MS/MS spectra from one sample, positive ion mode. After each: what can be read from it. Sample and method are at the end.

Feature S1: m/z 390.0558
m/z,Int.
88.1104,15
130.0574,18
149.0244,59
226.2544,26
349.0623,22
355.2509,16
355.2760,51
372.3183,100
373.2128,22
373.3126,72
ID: No annotation. It comes off at 234 s.

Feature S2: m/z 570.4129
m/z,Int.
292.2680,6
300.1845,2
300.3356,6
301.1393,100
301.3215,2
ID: No annotation. It comes off at 155 s.

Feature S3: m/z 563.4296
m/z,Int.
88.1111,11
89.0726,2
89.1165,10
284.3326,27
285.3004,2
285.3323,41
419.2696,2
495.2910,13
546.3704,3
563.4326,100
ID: No confident match or formula. It comes off at 278 s.

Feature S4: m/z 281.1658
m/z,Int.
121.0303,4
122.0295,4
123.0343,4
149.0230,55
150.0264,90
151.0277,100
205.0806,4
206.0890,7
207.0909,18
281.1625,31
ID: Unknown. It comes off at 262 s.

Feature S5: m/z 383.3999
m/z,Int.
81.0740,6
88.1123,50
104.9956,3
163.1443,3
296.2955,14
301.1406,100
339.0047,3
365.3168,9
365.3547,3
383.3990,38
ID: Not annotated. It comes off at 167 s.

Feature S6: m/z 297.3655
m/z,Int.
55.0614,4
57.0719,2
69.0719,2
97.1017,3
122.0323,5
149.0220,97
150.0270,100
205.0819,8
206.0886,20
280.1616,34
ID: Not annotated. It comes off at 216 s.

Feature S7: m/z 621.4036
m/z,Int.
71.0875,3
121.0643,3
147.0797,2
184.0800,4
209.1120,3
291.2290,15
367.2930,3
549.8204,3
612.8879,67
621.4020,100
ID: Unassigned. It comes off at 191 s.

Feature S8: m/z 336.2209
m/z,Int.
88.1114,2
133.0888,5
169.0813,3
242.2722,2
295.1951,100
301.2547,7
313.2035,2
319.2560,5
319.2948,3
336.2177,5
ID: Unknown. It comes off at 136 s.

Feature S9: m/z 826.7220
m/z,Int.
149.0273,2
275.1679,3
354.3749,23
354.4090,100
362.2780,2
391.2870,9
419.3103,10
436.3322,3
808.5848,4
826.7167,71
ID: Not annotated. It comes off at 279 s.

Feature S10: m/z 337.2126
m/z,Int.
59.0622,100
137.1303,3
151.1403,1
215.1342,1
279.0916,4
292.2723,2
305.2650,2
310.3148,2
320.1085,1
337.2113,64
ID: Unknown. It comes off at 169 s.

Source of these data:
Source: Mus musculus
Time: 16 weeks of age
Strain: C57BL/6
Material: dorsal root ganglia
Treatment: control diet
Data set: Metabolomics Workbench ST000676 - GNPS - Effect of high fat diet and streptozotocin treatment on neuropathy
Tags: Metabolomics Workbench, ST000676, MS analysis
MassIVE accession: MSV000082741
